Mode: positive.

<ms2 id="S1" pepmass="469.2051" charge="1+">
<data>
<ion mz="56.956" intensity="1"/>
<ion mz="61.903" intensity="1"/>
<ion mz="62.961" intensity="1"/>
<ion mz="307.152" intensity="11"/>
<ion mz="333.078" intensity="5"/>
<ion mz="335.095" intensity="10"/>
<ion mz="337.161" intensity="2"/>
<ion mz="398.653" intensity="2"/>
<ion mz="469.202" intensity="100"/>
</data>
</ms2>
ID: Fragments: 337.161 C16H26NaO6+, 335.095 C11H20NaO10+, 333.078 C11H18NaO10+, 307.152 C15H24NaO5+. C21H34NaO10+; most likely C21H34O10 as [M+Na]+. No structure assigned. Retention time: 5.0 min.
Chance of each structure for C21H34O10 [M+Na]+: CC1(C)C2CC=C(COC3OC(COC4OC(CO)C(O)C4O)C(O)C(O)C3O)C1C2, p=0.10; CC1(C)C2CC=C(COC3OC(COC4OCC(O)C(O)C4O)C(O)C(O)C3O)C1C2, p=0.07; none of these, p=0.83

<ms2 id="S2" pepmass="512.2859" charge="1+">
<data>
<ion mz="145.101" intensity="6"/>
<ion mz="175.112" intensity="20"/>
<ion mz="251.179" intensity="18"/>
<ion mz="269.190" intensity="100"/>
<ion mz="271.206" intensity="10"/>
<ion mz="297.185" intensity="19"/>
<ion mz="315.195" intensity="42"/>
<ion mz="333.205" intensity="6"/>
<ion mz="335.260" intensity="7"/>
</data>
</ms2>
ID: Peaks explained: 333.205 C20H29O4+, 315.195 C20H27O3+, 271.206 C19H27O+, 269.190 C19H25O+, 251.179 C19H23+, 175.112 C12H15O+. C26H42NO9+; most likely C26H38O9 as [M+NH4]+. No structure assigned. Retention time: 5.0 min.

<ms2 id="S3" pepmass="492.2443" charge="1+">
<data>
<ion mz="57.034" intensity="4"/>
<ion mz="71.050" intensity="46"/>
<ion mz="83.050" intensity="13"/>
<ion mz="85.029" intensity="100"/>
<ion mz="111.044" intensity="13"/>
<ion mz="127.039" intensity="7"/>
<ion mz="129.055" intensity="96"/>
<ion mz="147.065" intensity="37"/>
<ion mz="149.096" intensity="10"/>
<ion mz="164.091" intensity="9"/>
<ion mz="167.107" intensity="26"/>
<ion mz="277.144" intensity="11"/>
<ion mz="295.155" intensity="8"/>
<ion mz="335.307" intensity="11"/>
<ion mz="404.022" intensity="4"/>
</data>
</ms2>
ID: Fragments: 129.055 C6H9O3+, 85.029 C4H5O2+, 71.050 C4H7O+. C22H38NO11+; most likely C22H34O11 as [M+NH4]+. No structure assigned. Likely class: Organooxygen compounds. Retention time: 5.1 min.

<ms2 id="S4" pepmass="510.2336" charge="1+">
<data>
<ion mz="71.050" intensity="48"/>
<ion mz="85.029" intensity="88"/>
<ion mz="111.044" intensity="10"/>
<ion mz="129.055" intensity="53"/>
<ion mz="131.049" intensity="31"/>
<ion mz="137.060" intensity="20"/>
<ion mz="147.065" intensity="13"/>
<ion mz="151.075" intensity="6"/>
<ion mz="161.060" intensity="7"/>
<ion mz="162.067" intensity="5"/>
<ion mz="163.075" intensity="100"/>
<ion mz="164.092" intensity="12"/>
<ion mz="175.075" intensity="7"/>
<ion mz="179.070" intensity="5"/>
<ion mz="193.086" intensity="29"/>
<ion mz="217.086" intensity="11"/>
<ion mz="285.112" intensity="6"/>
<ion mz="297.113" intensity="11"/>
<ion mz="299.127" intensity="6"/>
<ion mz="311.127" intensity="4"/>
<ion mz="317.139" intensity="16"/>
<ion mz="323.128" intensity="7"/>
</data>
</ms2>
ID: Peaks explained: 163.075 C10H11O2+, 129.055 C6H9O3+, 85.029 C4H5O2+, 71.050 C4H7O+. C25H36NO10+; most likely C25H32O10 as [M+NH4]+. No structure assigned. Retention time: 5.3 min.
Chance of each structure for C25H32O10 [M+NH4]+: Massonianoside B, COc1cc(C2Oc3c(O)cc(CCCO)cc3C2CO)ccc1OC1OC(C)C(O)C(O)C1O, p=0.16; COc1cc(C2Oc3cc(CCCO)ccc3OC2COC2OC(C)C(O)C(O)C2O)ccc1O, p=0.05; none of these, p=0.79

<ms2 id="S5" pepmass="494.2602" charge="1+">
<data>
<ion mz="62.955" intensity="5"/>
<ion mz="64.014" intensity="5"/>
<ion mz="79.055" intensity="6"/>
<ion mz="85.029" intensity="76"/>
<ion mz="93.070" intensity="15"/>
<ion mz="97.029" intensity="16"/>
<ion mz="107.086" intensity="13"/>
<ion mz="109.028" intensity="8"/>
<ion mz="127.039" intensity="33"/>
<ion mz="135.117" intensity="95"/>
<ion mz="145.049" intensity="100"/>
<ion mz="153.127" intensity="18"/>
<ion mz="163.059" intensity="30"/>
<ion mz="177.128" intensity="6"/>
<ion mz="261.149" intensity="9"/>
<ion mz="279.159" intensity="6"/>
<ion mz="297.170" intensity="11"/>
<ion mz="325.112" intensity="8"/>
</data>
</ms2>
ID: Peaks explained: 163.059 C6H11O5+, 153.127 C10H17O+, 145.049 C6H9O4+, 135.117 C10H15+, 127.039 C6H7O3+, 85.029 C4H5O2+. C22H40NO11+; most likely C22H36O11 as [M+NH4]+. No structure assigned. Likely class: Prenol lipids. Retention time: 5.3 min.

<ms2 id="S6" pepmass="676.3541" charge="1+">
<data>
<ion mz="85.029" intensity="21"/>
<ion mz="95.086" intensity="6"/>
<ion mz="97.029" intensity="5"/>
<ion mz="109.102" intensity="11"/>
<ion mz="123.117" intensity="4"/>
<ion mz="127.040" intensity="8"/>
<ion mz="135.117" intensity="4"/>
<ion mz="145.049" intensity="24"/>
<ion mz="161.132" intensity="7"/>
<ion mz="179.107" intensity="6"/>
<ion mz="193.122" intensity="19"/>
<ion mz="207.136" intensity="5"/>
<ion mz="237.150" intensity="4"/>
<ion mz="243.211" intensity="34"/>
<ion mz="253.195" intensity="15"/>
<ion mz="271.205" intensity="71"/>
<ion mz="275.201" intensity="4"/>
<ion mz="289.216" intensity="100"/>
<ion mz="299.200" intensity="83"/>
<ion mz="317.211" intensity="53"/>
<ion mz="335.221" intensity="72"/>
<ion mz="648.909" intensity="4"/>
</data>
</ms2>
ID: Main product ions: 335.221 C20H31O4+, 317.211 C20H29O3+, 299.200 C20H27O2+, 289.216 C19H29O2+, 271.205 C19H27O+, 243.211 C18H27+. C32H54NO14+; most likely C32H50O14 as [M+NH4]+. No structure assigned. Likely class: Prenol lipids. Retention time: 5.3 min.

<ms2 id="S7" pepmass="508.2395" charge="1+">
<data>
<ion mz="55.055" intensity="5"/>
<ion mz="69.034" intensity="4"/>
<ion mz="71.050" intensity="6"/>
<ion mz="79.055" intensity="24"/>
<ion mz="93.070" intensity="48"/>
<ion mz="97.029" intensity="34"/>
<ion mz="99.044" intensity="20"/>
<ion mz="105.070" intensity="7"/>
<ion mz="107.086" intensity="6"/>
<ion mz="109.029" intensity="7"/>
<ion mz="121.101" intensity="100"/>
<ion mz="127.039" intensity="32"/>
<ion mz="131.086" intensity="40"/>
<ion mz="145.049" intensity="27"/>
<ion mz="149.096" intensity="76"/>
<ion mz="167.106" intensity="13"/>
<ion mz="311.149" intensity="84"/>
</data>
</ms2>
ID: Assigned ions: 311.149 C16H23O6+, 121.101 C9H13+. C22H38NO12+; most likely C22H34O12 as [M+NH4]+. No structure assigned. Retention time: 5.5 min.

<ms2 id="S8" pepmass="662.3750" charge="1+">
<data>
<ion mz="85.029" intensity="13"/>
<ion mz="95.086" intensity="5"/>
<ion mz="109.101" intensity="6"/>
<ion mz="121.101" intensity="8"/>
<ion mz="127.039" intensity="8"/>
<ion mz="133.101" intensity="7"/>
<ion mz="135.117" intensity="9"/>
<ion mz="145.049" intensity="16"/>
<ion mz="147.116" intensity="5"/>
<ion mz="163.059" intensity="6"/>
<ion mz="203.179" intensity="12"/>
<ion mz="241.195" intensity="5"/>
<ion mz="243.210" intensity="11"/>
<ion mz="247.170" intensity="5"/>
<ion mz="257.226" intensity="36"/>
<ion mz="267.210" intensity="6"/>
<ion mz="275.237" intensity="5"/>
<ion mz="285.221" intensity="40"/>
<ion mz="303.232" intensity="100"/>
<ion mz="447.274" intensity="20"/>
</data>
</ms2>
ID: Main product ions: 303.232 C20H31O2+, 285.221 C20H29O+, 257.226 C19H29+, 203.179 C15H23+, 145.049 C6H9O4+, 85.029 C4H5O2+. C32H56NO13+; most likely C32H52O13 as [M+NH4]+. No structure assigned. Retention time: 5.6 min.

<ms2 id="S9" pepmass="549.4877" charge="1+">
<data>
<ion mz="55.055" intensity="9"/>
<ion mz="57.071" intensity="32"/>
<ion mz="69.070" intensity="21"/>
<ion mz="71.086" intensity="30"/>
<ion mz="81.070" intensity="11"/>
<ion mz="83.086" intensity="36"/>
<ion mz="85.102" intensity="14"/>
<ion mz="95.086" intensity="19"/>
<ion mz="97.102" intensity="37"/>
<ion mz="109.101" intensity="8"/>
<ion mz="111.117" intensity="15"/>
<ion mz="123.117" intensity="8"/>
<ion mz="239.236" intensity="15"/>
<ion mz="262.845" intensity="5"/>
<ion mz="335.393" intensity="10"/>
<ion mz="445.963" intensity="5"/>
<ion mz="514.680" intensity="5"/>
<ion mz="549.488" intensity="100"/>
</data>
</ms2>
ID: Fragment formulas: 97.102 C7H13+, 83.086 C6H11+, 57.071 C4H9+. Composition C35H65O4+; not identified further. Retention time: 7.0 min.

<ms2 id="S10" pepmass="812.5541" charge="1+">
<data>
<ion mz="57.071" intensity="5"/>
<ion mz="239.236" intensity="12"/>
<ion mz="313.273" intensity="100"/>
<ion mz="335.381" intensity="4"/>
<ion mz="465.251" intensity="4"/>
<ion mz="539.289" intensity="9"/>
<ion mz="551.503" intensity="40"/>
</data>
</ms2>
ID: Assigned ions: 551.503 C35H67O4+, 539.289 C25H47O10S+, 313.273 C19H37O3+, 239.236 C16H31O+. Head-group and chain ions give sulfoquinovosyldiacylglycerol: SQDG 16:0_16:0, C41H78O12S, [M+NH4]+. The spectrum gives chain length, not branching or attachment site. Retention time: 7.1 min.

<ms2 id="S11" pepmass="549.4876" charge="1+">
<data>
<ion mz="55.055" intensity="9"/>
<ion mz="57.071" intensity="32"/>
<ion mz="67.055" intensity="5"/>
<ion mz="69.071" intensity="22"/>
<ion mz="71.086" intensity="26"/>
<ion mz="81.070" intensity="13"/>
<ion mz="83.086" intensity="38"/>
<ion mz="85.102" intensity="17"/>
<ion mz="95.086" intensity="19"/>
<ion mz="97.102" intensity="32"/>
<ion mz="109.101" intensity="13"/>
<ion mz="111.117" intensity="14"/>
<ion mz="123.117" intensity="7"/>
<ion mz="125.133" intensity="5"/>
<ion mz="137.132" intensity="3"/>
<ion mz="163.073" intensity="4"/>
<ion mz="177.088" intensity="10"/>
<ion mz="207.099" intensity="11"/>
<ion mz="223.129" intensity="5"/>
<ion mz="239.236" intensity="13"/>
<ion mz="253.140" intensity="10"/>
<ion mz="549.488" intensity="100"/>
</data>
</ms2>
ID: Assigned ions: 97.102 C7H13+, 95.086 C7H11+, 83.086 C6H11+, 71.086 C5H11+, 69.071 C5H9+, 57.071 C4H9+. Composition C35H65O4+; not identified further. Retention time: 7.4 min.

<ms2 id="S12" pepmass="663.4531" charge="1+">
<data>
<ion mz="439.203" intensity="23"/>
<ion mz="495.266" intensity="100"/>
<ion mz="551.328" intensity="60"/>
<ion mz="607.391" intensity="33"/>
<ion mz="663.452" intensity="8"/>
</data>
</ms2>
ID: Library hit: Tris(2,4-di-tert-butylphenyl)phosphate; C42H63O4P; [M+H]+; CC(C)(C)c1ccc(OP(=O)(Oc2ccc(C(C)(C)C)cc2C(C)(C)C)Oc2ccc(C(C)(C)C)cc2C(C)(C)C)c(C(C)(C)C)c1. Retention time: 7.8 min.

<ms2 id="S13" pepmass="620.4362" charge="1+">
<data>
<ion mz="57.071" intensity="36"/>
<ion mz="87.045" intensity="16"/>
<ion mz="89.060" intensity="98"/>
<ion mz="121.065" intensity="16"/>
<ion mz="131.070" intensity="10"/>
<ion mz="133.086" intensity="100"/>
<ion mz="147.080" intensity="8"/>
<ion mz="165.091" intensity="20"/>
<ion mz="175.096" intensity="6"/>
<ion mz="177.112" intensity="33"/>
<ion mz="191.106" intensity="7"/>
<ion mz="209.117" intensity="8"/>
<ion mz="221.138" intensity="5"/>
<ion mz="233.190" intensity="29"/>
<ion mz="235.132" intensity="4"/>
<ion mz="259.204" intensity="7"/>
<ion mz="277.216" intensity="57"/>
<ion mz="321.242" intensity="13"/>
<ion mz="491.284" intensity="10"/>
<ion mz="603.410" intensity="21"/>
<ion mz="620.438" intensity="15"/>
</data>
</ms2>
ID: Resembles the [M+NH4]+ spectrum of Nonoxynol-9 (CCCCCCCCCc1ccc(OCCOCCOCCOCCOCCOCCOCCOCCOCCO)cc1, m/z 634.4525); the precursor differs by -CH2. Formula C32H58O10, [M+NH4]+. Reads as one CH2 fewer (demethylated form or lower homolog). The formula is firmer than the structure. Retention time: 8.2 min.

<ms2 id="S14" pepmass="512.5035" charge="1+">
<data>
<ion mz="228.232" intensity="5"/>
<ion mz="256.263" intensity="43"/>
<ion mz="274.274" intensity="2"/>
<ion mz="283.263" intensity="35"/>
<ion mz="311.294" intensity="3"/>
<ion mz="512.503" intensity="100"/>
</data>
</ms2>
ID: Peaks explained: 283.263 C18H35O2+, 256.263 C16H34NO+. Composition C32H66NO3+; not identified further. Retention time: 8.2 min.

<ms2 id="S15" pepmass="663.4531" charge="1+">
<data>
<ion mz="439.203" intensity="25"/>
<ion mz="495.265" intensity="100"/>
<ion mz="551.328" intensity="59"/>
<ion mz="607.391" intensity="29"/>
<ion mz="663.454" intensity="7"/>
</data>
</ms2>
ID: The precursor loses C4H8 (butene) to 607.391. Neutral formula C42H63O4P ([M+H]+); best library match Tris(2,4-di-tert-butylphenyl)phosphate, SMILES CC(C)(C)c1ccc(OP(=O)(Oc2ccc(C(C)(C)C)cc2C(C)(C)C)Oc2ccc(C(C)(C)C)cc2C(C)(C)C)c(C(C)(C)C)c1. Compound class: Organic acids and derivatives / Organic phosphoric acids and derivatives. Retention time: 8.4 min.

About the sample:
Species: Pinus strobus
Acquired on: Orbitrap Fusion
Study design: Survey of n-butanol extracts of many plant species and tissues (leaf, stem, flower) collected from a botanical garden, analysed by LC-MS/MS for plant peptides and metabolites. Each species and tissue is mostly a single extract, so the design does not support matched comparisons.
Material: leaf
Setting: botanical garden, adult live plants
Title: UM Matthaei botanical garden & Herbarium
